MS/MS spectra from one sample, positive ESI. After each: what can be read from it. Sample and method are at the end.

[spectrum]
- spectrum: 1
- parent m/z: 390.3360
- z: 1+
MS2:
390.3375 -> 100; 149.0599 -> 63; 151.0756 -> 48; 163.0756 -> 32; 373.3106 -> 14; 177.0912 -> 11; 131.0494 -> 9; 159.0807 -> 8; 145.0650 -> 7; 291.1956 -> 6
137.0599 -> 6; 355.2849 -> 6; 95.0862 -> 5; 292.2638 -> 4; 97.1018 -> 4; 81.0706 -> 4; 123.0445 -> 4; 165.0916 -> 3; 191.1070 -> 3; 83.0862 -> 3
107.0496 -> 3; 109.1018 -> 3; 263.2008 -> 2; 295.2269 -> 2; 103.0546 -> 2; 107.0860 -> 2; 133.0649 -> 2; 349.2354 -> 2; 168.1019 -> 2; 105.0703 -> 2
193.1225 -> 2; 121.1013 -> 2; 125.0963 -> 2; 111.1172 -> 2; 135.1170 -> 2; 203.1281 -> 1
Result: Ion formula C25H44NO2+; adduct and structure open. Confidence 1.00. Retention time: 9.5 min.
Annotated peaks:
- 81.0706 C6H9+
- 83.0862 C6H11+
- 95.0862 C7H11+
- 97.1018 C7H13+
- 107.0496 C7H7O+
- 109.1018 C8H13+
- 123.0445 C7H7O2+
- 131.0494 C9H7O+
- 137.0599 C8H9O2+
- 145.0650 C10H9O+
- 149.0599 C9H9O2+
- 151.0756 C9H11O2+
- 159.0807 C11H11O+
- 163.0756 C10H11O2+
- 165.0916 C10H13O2+
- 177.0912 C11H13O2+
- 191.1070 C12H15O2+
- 292.2638 C19H34NO+ (loss of C6H10O)
- 373.3106 C25H41O2+ (loss of NH3)
- 390.3375 C25H44NO2+ precursor

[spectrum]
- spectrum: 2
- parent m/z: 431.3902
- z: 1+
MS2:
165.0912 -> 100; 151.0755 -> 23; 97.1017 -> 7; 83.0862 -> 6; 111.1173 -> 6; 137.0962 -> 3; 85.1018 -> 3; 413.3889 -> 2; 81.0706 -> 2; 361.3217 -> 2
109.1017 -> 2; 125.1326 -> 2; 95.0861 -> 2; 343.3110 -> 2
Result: C29H50O2, [M+H]+: alpha-Tocopherol or an isomer (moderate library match). Cc1c(C)c2c(c(C)c1O)CCC(C)(CCCC(C)CCCC(C)CCCC(C)C)O2 The spectrum does not place double bonds or branches. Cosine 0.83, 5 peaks. Retention time: 10.1 min.
Annotated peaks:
- 83.0862 C6H11+
- 97.1017 C7H13+
- 111.1173 C8H15+
- 125.1326 C9H17+
- 165.0912 C10H13O2+

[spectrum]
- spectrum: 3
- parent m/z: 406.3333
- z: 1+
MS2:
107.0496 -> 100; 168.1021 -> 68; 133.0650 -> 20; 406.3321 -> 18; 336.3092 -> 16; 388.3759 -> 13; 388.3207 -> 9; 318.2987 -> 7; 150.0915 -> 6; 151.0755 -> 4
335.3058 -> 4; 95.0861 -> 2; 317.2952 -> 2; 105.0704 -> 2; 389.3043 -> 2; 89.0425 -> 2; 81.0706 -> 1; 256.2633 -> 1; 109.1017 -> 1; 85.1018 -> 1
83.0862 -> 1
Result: Ion C25H44NO3+, likely [M+H]+ of C25H43NO3; structure open. Confidence 0.97. Retention time: 10.0 min.
Annotated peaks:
- 107.0496 C7H7O+
- 133.0650 C9H9O+
- 150.0915 C9H12NO+
- 151.0755 C9H11O2+
- 168.1021 C9H14NO2+
- 388.3207 C25H42NO2+ (loss of H2O)
- 406.3321 C25H44NO3+ precursor
Candidates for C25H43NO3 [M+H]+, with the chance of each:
- CCCCCCCCCCCCCCCC(=O)NC(CO)Cc1ccc(O)cc1 (in silico), p=17%
- not listed, p=83%

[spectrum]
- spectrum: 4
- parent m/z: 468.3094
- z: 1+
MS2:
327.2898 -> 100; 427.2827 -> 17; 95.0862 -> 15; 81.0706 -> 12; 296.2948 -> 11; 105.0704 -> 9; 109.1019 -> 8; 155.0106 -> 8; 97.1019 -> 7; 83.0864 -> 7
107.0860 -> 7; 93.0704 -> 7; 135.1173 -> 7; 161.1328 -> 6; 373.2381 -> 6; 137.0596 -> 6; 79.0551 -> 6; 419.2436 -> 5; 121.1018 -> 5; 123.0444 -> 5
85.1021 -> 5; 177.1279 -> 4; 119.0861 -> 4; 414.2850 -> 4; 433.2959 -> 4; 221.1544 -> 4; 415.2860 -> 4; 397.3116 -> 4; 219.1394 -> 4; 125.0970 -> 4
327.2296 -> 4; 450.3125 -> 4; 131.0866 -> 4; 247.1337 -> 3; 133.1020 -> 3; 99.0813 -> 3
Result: lysophosphatidylethanolamine; LPE 17:0; C22H46NO7P; [M+H]+. Retention time: 9.4 min.
Annotated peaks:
- 79.0551 C6H7+
- 81.0706 C6H9+
- 83.0864 C6H11+
- 85.1021 C6H13+
- 93.0704 C7H9+
- 95.0862 C7H11+
- 97.1019 C7H13+
- 105.0704 C8H9+
- 107.0860 C8H11+
- 109.1019 C8H13+
- 119.0861 C9H11+
- 121.1018 C9H13+
- 123.0444 C7H7O2+
- 135.1173 C10H15+
- 137.0596 C8H9O2+
- 155.0106 C3H8O5P+
- 161.1328 C12H17+
- 177.1279 C12H17O+
- 221.1544 C14H21O2+
- 296.2948 C19H38NO+
- 327.2898 C20H39O3+
- 427.2827 C20H44O7P+ (loss of C2H3N)

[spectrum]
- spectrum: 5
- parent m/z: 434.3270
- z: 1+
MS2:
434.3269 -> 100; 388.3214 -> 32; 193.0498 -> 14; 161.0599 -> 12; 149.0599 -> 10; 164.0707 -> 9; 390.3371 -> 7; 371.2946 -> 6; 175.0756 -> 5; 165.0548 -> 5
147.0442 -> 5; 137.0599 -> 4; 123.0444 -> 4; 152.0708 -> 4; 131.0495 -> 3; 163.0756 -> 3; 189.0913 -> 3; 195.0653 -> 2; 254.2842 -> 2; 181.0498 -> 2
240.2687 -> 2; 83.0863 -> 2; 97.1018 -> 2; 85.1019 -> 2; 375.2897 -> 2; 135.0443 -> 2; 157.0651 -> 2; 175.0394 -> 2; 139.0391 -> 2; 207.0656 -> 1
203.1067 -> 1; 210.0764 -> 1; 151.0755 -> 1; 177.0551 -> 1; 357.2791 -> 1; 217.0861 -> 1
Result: Ion formula C26H44NO4+; adduct and structure open. Confidence 0.98. Retention time: 9.4 min.
Annotated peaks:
- 83.0863 C6H11+
- 85.1019 C6H13+
- 97.1018 C7H13+
- 123.0444 C7H7O2+
- 131.0495 C9H7O+
- 135.0443 C8H7O2+
- 137.0599 C8H9O2+
- 139.0391 C7H7O3+
- 147.0442 C9H7O2+
- 149.0599 C9H9O2+
- 152.0708 C8H10NO2+
- 157.0651 C11H9O+
- 161.0599 C10H9O2+
- 163.0756 C10H11O2+
- 164.0707 C9H10NO2+
- 165.0548 C9H9O3+
- 175.0394 C10H7O3+
- 175.0756 C11H11O2+
- 181.0498 C9H9O4+
- 189.0913 C12H13O2+
- 193.0498 C10H9O4+
- 195.0653 C10H11O4+
- 203.1067 C13H15O2+
- 207.0656 C11H11O4+
- 240.2687 C16H34N+
- 254.2842 C17H36N+
- 371.2946 C25H39O2+ (loss of CH5NO2)
- 375.2897 C24H39O3+ (loss of C2H5NO)
- 388.3214 C25H42NO2+ (loss of CH2O2)
- 390.3371 C25H44NO2+ (loss of CO2)
- 434.3269 C26H44NO4+ precursor

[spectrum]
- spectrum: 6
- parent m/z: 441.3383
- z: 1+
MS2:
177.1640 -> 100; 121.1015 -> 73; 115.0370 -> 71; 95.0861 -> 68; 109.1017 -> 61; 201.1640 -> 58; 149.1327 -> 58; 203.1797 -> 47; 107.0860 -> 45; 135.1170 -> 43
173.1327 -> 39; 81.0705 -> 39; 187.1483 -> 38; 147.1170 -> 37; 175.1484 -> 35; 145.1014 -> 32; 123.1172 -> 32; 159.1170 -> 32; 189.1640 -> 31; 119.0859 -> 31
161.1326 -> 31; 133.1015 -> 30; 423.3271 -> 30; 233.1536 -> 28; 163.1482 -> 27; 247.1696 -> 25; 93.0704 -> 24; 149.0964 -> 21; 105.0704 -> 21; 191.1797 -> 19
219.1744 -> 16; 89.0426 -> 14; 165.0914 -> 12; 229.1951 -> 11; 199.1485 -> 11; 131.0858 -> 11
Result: Ion formula C29H45O3+; adduct and structure open. Confidence 1.00. Retention time: 9.5 min.
Annotated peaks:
- 81.0705 C6H9+
- 93.0704 C7H9+
- 95.0861 C7H11+
- 105.0704 C8H9+
- 107.0860 C8H11+
- 109.1017 C8H13+
- 119.0859 C9H11+
- 121.1015 C9H13+
- 123.1172 C9H15+
- 131.0858 C10H11+
- 133.1015 C10H13+
- 135.1170 C10H15+
- 145.1014 C11H13+
- 147.1170 C11H15+
- 149.0964 C10H13O+
- 149.1327 C11H17+
- 159.1170 C12H15+
- 161.1326 C12H17+
- 163.1482 C12H19+
- 165.0914 C10H13O2+
- 173.1327 C13H17+
- 175.1484 C13H19+
- 177.1640 C13H21+
- 187.1483 C14H19+
- 189.1640 C14H21+
- 191.1797 C14H23+
- 199.1485 C15H19+
- 201.1640 C15H21+
- 203.1797 C15H23+
- 219.1744 C15H23O+
- 229.1951 C17H25+
- 233.1536 C15H21O2+
- 247.1696 C16H23O2+
- 423.3271 C29H43O2+ (loss of H2O)

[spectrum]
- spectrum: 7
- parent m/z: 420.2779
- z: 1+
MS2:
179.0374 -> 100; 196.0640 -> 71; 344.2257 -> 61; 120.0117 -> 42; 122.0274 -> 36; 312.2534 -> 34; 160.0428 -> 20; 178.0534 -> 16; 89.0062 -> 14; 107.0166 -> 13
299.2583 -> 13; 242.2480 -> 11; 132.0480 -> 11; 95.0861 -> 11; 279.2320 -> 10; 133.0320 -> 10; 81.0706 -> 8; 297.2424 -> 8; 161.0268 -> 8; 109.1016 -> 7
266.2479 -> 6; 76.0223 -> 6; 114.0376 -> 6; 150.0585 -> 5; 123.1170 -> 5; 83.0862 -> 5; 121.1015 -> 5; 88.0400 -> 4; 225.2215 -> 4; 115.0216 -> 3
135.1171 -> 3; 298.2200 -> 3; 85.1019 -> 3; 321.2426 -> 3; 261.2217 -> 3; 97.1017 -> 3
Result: Ion C21H42NO5S+, likely [M+H]+ of C21H41NO5S; structure open. Confidence 0.93. Retention time: 9.4 min.
Annotated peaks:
- 76.0223 C2H6NS+
- 81.0706 C6H9+
- 83.0862 C6H11+
- 88.0400 C3H6NO2+
- 89.0062 C3H5OS+
- 95.0861 C7H11+
- 107.0166 C3H7O2S+
- 109.1016 C8H13+
- 114.0376 C5H8NS+
- 120.0117 C3H6NO2S+
- 121.1015 C9H13+
- 122.0274 C3H8NO2S+
- 123.1170 C9H15+
- 132.0480 C5H10NOS+
- 133.0320 C5H9O2S+
- 150.0585 C5H12NO2S+
- 160.0428 C6H10NO2S+
- 161.0268 C6H9O3S+
- 178.0534 C6H12NO3S+
- 179.0374 C6H11O4S+
- 196.0640 C6H14NO4S+
- 242.2480 C15H32NO+
- 266.2479 C17H32NO+
- 279.2320 C18H31O2+
- 297.2424 C18H33O3+
- 299.2583 C18H35O3+
- 312.2534 C18H34NO3+
- 344.2257 C18H34NO3S+ (loss of C3H8O2)
Candidates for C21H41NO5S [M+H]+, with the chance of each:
- CCCCCCCCCCCCCCC(=O)NC(CSCC(O)CO)C(=O)O (in silico), p=23%
- not listed, p=77%

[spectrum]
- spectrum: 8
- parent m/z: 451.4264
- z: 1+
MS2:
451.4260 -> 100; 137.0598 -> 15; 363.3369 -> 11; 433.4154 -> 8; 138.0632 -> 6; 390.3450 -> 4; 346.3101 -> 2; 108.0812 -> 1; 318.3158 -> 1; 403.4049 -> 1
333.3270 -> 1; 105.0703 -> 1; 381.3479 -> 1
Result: Best ion formula, uncertain: C28H55N2O2+. This ion alone may not settle the call. Confidence 0.54. Retention time: 10.1 min.
Annotated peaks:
- 108.0812 C7H10N+
- 137.0598 C8H9O2+
- 318.3158 C22H40N+
- 333.3270 C22H41N2+
- 363.3369 C23H43N2O+ (loss of C5H12O)
- 403.4049 C27H51N2+ (loss of CH4O2)
- 433.4154 C28H53N2O+ (loss of H2O)
- 451.4260 C28H55N2O2+ precursor

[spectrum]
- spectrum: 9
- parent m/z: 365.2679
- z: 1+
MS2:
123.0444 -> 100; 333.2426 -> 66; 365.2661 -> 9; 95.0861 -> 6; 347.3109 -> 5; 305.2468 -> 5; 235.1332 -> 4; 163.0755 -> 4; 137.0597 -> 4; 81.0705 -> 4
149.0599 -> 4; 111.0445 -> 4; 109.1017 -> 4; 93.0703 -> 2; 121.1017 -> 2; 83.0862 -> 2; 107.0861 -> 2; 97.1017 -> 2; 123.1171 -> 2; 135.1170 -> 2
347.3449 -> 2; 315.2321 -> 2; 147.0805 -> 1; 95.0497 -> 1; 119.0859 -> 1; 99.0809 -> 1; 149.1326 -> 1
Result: Ion C22H37O4+, likely [M+H]+ of C22H36O4; structure open. Confidence 0.94. Retention time: 9.9 min.
Annotated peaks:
- 95.0861 C7H11+
- 123.0444 C7H7O2+
- 137.0597 C8H9O2+
- 163.0755 C10H11O2+
- 235.1332 C14H19O3+
- 305.2468 C20H33O2+ (loss of C2H4O2)
- 333.2426 C21H33O3+ (loss of CH4O)
- 365.2661 C22H37O4+ precursor

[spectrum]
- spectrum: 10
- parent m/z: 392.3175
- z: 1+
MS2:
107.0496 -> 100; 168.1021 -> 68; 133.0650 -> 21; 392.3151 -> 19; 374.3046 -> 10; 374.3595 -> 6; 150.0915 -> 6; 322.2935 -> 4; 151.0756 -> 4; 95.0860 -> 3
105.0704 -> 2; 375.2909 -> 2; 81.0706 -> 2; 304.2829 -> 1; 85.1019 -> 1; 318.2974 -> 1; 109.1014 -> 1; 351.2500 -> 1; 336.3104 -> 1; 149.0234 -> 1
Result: Ion C24H42NO3+, likely [M+H]+ of C24H41NO3; structure open. Confidence 0.99. Retention time: 9.8 min.
Annotated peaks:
- 107.0496 C7H7O+
- 133.0650 C9H9O+
- 150.0915 C9H12NO+
- 168.1021 C9H14NO2+
- 374.3046 C24H40NO2+ (loss of H2O)
- 392.3151 C24H42NO3+ precursor
Candidates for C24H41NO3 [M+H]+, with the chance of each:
- CCCCCCCCCCCCCCC(=O)NC(CO)Cc1ccc(O)cc1 (in silico), p=16%
- not listed, p=84%

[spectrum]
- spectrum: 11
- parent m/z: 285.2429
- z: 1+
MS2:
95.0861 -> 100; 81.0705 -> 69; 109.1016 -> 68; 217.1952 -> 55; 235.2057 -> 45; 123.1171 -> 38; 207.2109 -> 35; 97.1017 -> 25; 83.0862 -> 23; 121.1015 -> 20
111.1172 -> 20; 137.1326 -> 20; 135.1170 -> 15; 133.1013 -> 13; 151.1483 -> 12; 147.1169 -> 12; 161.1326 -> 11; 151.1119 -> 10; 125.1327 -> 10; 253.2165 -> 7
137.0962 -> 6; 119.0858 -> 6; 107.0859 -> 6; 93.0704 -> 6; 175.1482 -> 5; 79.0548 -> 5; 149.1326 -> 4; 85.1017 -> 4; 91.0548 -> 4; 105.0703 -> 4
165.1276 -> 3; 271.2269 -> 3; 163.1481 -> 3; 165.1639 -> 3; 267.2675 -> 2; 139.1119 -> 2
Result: Level 3: related to the [M+H]+ ion of Nephrosteranic acid, CCCCCCCCCCCC1OC(=O)C(C)C1C(=O)O, with +H2 -O (-13.9793 Da). Ion C17H33O3+, neutral C17H32O3. Treat the relationship as a lead only. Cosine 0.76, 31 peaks. Retention time: 10.1 min.
Annotated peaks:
- 79.0548 C6H7+
- 81.0705 C6H9+
- 83.0862 C6H11+
- 91.0548 C7H7+
- 93.0704 C7H9+
- 95.0861 C7H11+
- 97.1017 C7H13+
- 105.0703 C8H9+
- 107.0859 C8H11+
- 109.1016 C8H13+
- 119.0858 C9H11+
- 121.1015 C9H13+
- 123.1171 C9H15+
- 133.1013 C10H13+
- 135.1170 C10H15+
- 137.0962 C9H13O+
- 137.1326 C10H17+
- 147.1169 C11H15+
- 149.1326 C11H17+
- 151.1119 C10H15O+
- 207.2109 C15H27+ (loss of C2H6O3)
- 217.1952 C16H25+ (loss of CH8O3)
- 235.2057 C16H27O+ (loss of CH6O2)

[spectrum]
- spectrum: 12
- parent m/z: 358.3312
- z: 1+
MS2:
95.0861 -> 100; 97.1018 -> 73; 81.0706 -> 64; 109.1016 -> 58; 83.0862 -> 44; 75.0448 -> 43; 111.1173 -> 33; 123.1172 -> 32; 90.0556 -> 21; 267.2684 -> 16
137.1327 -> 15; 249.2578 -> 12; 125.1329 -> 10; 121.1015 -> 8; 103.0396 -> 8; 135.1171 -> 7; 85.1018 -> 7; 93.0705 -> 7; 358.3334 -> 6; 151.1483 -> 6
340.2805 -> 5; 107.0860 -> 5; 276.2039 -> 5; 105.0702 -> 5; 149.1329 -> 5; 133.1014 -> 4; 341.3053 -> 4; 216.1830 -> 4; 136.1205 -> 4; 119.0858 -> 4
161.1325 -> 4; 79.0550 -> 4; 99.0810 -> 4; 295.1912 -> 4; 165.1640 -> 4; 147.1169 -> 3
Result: Ion formula C21H44NO3+; adduct and structure open. Confidence 0.99. Retention time: 9.8 min.
Annotated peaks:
- 75.0448 C3H7O2+
- 81.0706 C6H9+
- 83.0862 C6H11+
- 85.1018 C6H13+
- 93.0705 C7H9+
- 95.0861 C7H11+
- 97.1018 C7H13+
- 103.0396 C4H7O3+
- 105.0702 C8H9+
- 107.0860 C8H11+
- 109.1016 C8H13+
- 111.1173 C8H15+
- 121.1015 C9H13+
- 123.1172 C9H15+
- 125.1329 C9H17+
- 133.1014 C10H13+
- 135.1171 C10H15+
- 137.1327 C10H17+
- 149.1329 C11H17+
- 151.1483 C11H19+
- 249.2578 C18H33+
- 267.2684 C18H35O+ (loss of C3H9NO2)
- 341.3053 C21H41O3+ (loss of NH3)
- 358.3334 C21H44NO3+ precursor

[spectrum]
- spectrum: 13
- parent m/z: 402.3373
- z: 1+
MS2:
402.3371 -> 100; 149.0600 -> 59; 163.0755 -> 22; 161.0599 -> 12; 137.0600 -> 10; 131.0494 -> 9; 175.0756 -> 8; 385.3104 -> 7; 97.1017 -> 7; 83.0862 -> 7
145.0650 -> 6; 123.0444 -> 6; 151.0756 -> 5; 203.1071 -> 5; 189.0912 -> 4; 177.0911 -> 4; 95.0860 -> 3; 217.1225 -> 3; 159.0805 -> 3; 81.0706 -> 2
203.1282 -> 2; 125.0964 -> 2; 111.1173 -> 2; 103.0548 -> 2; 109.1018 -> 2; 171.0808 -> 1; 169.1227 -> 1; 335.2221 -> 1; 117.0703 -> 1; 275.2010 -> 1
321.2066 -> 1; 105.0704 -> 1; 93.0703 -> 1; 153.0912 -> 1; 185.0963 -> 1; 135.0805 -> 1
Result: Ion formula C26H44NO2+; adduct and structure open. Confidence 0.99. Retention time: 9.3 min.
Annotated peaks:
- 81.0706 C6H9+
- 83.0862 C6H11+
- 95.0860 C7H11+
- 97.1017 C7H13+
- 123.0444 C7H7O2+
- 131.0494 C9H7O+
- 137.0600 C8H9O2+
- 145.0650 C10H9O+
- 149.0600 C9H9O2+
- 151.0756 C9H11O2+
- 159.0805 C11H11O+
- 161.0599 C10H9O2+
- 163.0755 C10H11O2+
- 175.0756 C11H11O2+
- 177.0911 C11H13O2+
- 189.0912 C12H13O2+
- 203.1071 C13H15O2+
- 217.1225 C14H17O2+
- 385.3104 C26H41O2+ (loss of NH3)
- 402.3371 C26H44NO2+ precursor

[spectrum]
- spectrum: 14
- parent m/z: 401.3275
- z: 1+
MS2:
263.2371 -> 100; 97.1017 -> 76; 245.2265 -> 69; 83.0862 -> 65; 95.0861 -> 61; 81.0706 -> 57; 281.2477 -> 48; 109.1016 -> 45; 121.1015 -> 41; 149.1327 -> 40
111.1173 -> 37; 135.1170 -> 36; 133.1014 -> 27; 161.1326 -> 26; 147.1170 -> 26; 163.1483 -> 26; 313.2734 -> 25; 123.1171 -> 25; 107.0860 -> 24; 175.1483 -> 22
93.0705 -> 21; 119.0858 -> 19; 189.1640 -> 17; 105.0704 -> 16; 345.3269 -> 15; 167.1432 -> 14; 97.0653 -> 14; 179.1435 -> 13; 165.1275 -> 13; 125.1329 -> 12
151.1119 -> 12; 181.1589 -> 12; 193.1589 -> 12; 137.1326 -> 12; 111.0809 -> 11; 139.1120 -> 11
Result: Formula only (level 4): C22H40O4, [M+CH3OH+H]+. Retention time: 10.1 min.
Annotated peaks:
- 81.0706 C6H9+
- 83.0862 C6H11+
- 93.0705 C7H9+
- 95.0861 C7H11+
- 97.0653 C6H9O+
- 97.1017 C7H13+
- 105.0704 C8H9+
- 107.0860 C8H11+
- 109.1016 C8H13+
- 111.0809 C7H11O+
- 111.1173 C8H15+
- 119.0858 C9H11+
- 121.1015 C9H13+
- 123.1171 C9H15+
- 125.1329 C9H17+
- 133.1014 C10H13+
- 135.1170 C10H15+
- 137.1326 C10H17+
- 139.1120 C9H15O+
- 147.1170 C11H15+
- 149.1327 C11H17+
- 151.1119 C10H15O+
- 161.1326 C12H17+
- 163.1483 C12H19+
- 165.1275 C11H17O+
- 167.1432 C11H19O+
- 175.1483 C13H19+
- 179.1435 C12H19O+
- 181.1589 C12H21O+
- 189.1640 C14H21+
- 193.1589 C13H21O+
- 281.2477 C18H33O2+
- 313.2734 C19H37O3+ (loss of C4H8O2)

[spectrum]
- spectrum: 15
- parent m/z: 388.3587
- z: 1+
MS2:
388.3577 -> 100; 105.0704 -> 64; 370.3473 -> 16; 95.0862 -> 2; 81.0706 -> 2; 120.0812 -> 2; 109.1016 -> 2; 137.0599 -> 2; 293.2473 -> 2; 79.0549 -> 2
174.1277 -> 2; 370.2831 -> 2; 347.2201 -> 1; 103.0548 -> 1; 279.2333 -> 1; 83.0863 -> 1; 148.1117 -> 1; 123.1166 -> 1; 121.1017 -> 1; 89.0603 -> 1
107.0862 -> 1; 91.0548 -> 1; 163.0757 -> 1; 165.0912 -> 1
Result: Ion C26H46NO+, likely [M+H]+ of C26H45NO; structure open. Confidence 0.87. Retention time: 9.9 min.
Annotated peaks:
- 105.0704 C8H9+
- 370.3473 C26H44N+ (loss of H2O)
- 388.3577 C26H46NO+ precursor

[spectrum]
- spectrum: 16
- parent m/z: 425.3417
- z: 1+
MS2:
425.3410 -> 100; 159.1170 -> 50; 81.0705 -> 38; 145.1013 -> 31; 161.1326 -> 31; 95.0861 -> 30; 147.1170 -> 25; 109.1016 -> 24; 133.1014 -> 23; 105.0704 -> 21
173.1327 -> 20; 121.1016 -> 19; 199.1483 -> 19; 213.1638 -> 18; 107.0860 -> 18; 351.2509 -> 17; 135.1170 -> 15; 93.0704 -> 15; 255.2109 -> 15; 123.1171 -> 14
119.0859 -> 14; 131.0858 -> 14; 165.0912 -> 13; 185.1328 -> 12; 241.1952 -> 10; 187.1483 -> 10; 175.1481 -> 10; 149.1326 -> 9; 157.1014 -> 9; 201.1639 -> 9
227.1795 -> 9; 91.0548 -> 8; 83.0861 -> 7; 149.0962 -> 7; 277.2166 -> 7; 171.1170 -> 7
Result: Ion formula C29H45O2+; adduct and structure open. Confidence 1.00. Retention time: 9.4 min.
Annotated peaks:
- 81.0705 C6H9+
- 83.0861 C6H11+
- 91.0548 C7H7+
- 93.0704 C7H9+
- 95.0861 C7H11+
- 105.0704 C8H9+
- 107.0860 C8H11+
- 109.1016 C8H13+
- 119.0859 C9H11+
- 121.1016 C9H13+
- 123.1171 C9H15+
- 131.0858 C10H11+
- 133.1014 C10H13+
- 135.1170 C10H15+
- 145.1013 C11H13+
- 147.1170 C11H15+
- 149.0962 C10H13O+
- 149.1326 C11H17+
- 157.1014 C12H13+
- 159.1170 C12H15+
- 161.1326 C12H17+
- 165.0912 C10H13O2+
- 171.1170 C13H15+
- 173.1327 C13H17+
- 175.1481 C13H19+
- 185.1328 C14H17+
- 187.1483 C14H19+
- 199.1483 C15H19+
- 201.1639 C15H21+
- 213.1638 C16H21+
- 227.1795 C17H23+
- 241.1952 C18H25+
- 255.2109 C19H27+
- 277.2166 C18H29O2+
- 425.3410 C29H45O2+ precursor

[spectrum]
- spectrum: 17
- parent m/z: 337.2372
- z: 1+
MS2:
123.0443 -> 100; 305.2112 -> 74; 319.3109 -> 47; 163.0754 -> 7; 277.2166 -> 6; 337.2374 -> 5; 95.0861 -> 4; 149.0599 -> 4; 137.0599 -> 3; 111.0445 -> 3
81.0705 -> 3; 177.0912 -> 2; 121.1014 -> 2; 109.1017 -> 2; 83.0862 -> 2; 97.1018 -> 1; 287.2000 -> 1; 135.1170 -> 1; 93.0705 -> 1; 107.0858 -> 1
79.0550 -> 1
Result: Ion C20H33O4+, likely [M+H]+ of C20H32O4; structure open. Confidence 0.94. Retention time: 9.5 min.
Annotated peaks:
- 95.0861 C7H11+
- 123.0443 C7H7O2+
- 149.0599 C9H9O2+
- 163.0754 C10H11O2+
- 277.2166 C18H29O2+ (loss of C2H4O2)
- 305.2112 C19H29O3+ (loss of CH4O)
- 337.2374 C20H33O4+ precursor
Candidates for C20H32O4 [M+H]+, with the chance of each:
- COC(=O)CCCCCCCCCCCCc1cc(O)cc(O)c1 (in silico), p=12%
- not listed, p=88%

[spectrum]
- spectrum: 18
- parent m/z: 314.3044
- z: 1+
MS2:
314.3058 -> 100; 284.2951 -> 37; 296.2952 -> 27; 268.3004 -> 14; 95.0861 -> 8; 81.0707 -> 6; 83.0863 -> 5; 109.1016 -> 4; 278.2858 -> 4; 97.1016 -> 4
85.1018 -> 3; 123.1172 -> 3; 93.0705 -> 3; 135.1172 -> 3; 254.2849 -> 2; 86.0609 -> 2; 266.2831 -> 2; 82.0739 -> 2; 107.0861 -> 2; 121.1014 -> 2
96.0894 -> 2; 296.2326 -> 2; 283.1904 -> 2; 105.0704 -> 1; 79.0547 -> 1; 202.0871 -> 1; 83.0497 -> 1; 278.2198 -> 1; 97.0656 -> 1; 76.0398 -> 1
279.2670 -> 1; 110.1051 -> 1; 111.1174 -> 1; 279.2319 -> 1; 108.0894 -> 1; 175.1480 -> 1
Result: Ion formula C19H40NO2+; adduct and structure open. Confidence 1.00. Retention time: 9.4 min.
Annotated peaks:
- 81.0707 C6H9+
- 83.0863 C6H11+
- 85.1018 C6H13+
- 86.0609 C4H8NO+
- 93.0705 C7H9+
- 95.0861 C7H11+
- 97.1016 C7H13+
- 107.0861 C8H11+
- 109.1016 C8H13+
- 121.1014 C9H13+
- 123.1172 C9H15+
- 135.1172 C10H15+
- 254.2849 C17H36N+ (loss of C2H4O2)
- 268.3004 C18H38N+ (loss of CH2O2)
- 278.2858 C19H36N+ (loss of 2 H2O)
- 284.2951 C18H38NO+ (loss of CH2O)
- 296.2952 C19H38NO+ (loss of H2O)
- 314.3058 C19H40NO2+ precursor
Candidates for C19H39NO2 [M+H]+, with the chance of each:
- 2-amino-1-hydroxynonadecan-3-one, CCCCCCCCCCCCCCCCC(=O)C(N)CO, p=21%
- not listed, p=79%

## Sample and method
Organism: Mus musculus
Acquired on: Q Exactive
Preparation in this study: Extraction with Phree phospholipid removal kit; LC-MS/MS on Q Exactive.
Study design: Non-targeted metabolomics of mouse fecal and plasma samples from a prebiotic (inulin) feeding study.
Sample: treatment: inulin prebiotic; material: feces; extract: Phree phospholipid removal kit
Study: Plasma and Fecal Samples
